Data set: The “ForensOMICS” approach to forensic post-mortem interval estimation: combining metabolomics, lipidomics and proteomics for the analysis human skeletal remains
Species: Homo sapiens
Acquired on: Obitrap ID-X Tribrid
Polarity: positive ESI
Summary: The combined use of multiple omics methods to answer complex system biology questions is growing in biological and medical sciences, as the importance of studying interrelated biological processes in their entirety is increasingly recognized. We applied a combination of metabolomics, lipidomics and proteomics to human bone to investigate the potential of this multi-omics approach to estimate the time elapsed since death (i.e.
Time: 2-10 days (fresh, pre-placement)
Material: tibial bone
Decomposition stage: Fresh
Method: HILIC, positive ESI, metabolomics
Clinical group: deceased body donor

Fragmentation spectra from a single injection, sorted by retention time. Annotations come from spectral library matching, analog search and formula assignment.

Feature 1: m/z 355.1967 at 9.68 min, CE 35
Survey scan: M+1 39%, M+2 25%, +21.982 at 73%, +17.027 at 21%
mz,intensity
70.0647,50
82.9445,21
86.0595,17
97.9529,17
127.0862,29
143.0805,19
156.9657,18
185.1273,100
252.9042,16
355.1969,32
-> C16H27N4O5+; most likely C16H26N4O5 as [M+H]+. No structure assigned. Likely class: Carboxylic acids and derivatives.
Possible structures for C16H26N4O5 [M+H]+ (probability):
  O=C(NCC(=O)N1CCCC1C(=O)N1CCOCC1)C1CC(O)CN1 (in silico) (0.13)
  none of these (0.87)
Peak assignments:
  355.1969 = C16H27N4O5+ precursor
  185.1273 = C9H17N2O2+
  143.0805 = C6H11N2O2+
  127.0862 = C6H11N2O+
  86.0595 = C4H8NO+
  70.0647 = C4H8N+

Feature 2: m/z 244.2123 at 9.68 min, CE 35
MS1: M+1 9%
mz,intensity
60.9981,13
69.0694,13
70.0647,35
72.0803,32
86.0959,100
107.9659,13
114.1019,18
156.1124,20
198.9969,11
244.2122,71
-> C11H26N5O+; most likely C11H25N5O as [M+H]+. No structure assigned. Likely class: Carboxylic acids and derivatives.
Possible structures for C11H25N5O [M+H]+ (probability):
  CC(C)CC(N)C(=O)NCCCCNC(=N)N (in silico) (0.07)
  CCC(C)C(N)C(=O)NCCCCNC(=N)N (in silico) (0.06)
  none of these (0.87)
Peak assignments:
  244.2122 = C11H26N5O+ precursor
  156.1124 = C7H14N3O+
  114.1019 = C5H12N3+
  86.0959 = C5H12N+
  72.0803 = C4H10N+
  70.0647 = C4H8N+
  69.0694 = C5H9+

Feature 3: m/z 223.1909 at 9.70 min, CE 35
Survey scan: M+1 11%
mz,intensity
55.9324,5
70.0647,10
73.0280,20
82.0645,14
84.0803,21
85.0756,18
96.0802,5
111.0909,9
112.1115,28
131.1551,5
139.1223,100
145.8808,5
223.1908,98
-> C12H23N4+; most likely C12H22N4 as [M+H]+. No structure assigned.
Possible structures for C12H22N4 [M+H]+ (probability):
  CC(C)(C#N)NCCCCNC(C)(C)C#N (0.36)
  CC1CN(CCCCC2(C)CN=CN2)C=N1 (0.06)
  CN1C=CN(CCCCN2C=CN(C)C2)C1 (0.04)
  none of these (0.54)
Peak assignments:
  223.1908 = C12H23N4+ precursor
  139.1223 = C8H15N2+
  112.1115 = C7H14N+
  111.0909 = C6H11N2+
  96.0802 = C6H10N+
  85.0756 = C4H9N2+
  84.0803 = C5H10N+
  82.0645 = C5H8N+
  70.0647 = C4H8N+

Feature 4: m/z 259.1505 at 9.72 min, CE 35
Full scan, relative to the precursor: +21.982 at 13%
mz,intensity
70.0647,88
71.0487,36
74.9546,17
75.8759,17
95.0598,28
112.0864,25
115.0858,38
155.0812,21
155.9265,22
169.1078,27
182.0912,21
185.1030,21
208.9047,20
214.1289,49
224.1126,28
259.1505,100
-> C9H19N6O3+; most likely C9H18N6O3 as [M+H]+. No structure assigned. Likely class: Carboxylic acids and derivatives.
Possible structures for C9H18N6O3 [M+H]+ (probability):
  NC(=O)C(CCCN=C(N)N)NC(=O)CNC=O (0.16)
  NC(=O)CNC(=O)C(CCCN=C(N)N)NC=O (in silico) (0.14)
  NCC(=O)NC(CCCN=C(N)N)C(=O)NC=O (in silico) (0.03)
  none of these (0.67)
Peak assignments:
  259.1505 = C9H19N6O3+ precursor
  224.1126 = C9H14N5O2+
  214.1289 = C8H16N5O2+
  185.1030 = C7H13N4O2+
  182.0912 = C8H12N3O2+
  169.1078 = C7H13N4O+
  155.0812 = C7H11N2O2+
  115.0858 = C5H11N2O+
  112.0864 = C5H10N3+
  95.0598 = C5H7N2+
  71.0487 = C4H7O+
  70.0647 = C4H8N+

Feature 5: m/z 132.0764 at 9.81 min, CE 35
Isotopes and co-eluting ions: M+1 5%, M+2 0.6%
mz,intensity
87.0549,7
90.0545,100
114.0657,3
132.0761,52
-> C4H9N3O2, seen as [M+H]+. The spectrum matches Creatine, CN(CC(=O)O)C(=N)N (MSI level 2). Isomers are not excluded. Belongs to Organic acids and derivatives > Carboxylic acids and derivatives.
Peak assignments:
  132.0761 = C4H10N3O2+ precursor
  114.0657 = C4H8N3O+
  90.0545 = C3H8NO2+
  87.0549 = C3H7N2O+

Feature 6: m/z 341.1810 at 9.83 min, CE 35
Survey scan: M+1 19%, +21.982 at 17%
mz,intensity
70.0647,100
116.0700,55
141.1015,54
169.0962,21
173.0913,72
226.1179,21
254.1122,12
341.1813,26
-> C15H25N4O5+; most likely C15H24N4O5 as [M+H]+. No structure assigned. Likely class: Polypeptides.
Possible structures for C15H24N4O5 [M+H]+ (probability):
  CC(NC(=O)C1CCCN1)C(=O)NCC(=O)N1CCCC1C(=O)O (in silico) (0.23)
  none of these (0.77)
Peak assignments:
  341.1813 = C15H25N4O5+ precursor
  254.1122 = C11H16N3O4+
  226.1179 = C10H16N3O3+
  173.0913 = C7H13N2O3+
  169.0962 = C8H13N2O2+
  141.1015 = C7H13N2O+
  116.0700 = C5H10NO2+
  70.0647 = C4H8N+

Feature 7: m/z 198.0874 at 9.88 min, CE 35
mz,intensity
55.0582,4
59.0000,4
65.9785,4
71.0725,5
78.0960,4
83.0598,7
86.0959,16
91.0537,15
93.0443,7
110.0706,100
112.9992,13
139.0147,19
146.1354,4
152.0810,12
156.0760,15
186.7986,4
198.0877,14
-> C8H12N3O3+; most likely C8H11N3O3 as [M+H]+. No structure assigned. Likely class: Carboxylic acids and derivatives.
Possible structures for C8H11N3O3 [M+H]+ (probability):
  N-Acetylhistidine, CC(=O)NC(Cc1cnc[nH]1)C(=O)O (0.33)
  none of these (0.67)
Peak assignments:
  198.0877 = C8H12N3O3+ precursor
  156.0760 = C6H10N3O2+
  152.0810 = C7H10N3O+
  110.0706 = C5H8N3+
  93.0443 = C5H5N2+
  91.0537 = C7H7+
  86.0959 = C5H12N+
  83.0598 = C4H7N2+

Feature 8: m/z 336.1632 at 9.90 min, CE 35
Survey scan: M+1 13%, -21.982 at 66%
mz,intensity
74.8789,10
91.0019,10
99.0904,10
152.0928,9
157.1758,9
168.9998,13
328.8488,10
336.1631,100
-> C13H23N5NaO4+; most likely C13H23N5O4 as [M+Na]+. No structure assigned. This ion alone may not settle the call.
Peak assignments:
  336.1631 = C13H23N5NaO4+ precursor
  152.0928 = C6H10N5+
  99.0904 = C5H11N2+

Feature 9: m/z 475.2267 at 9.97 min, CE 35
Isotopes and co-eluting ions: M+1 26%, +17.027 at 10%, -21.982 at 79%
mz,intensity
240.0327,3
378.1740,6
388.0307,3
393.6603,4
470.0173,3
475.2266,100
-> No confident match or formula.

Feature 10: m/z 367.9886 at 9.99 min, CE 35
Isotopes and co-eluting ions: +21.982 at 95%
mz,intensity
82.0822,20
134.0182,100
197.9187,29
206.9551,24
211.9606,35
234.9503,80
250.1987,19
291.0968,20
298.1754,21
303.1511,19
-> Not annotated.

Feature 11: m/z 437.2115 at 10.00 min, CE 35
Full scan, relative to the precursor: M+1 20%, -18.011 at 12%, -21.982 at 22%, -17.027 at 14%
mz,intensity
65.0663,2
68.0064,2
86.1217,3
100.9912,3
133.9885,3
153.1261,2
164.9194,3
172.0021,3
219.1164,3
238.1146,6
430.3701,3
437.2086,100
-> No confident match or formula.

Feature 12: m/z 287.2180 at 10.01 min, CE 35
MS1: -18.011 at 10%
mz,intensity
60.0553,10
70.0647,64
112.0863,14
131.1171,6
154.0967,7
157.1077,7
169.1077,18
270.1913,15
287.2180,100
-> C12H27N6O2+; most likely C12H26N6O2 as [M+H]+. No structure assigned.
Possible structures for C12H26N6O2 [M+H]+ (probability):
  CC(C)CNC(=O)CNC(=O)C(N)CCCN=C(N)N (in silico) (0.19)
  none of these (0.81)
Peak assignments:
  287.2180 = C12H27N6O2+ precursor
  270.1913 = C12H24N5O2+
  169.1077 = C7H13N4O+
  157.1077 = C6H13N4O+
  154.0967 = C7H12N3O+
  131.1171 = C6H15N2O+
  112.0863 = C5H10N3+
  70.0647 = C4H8N+
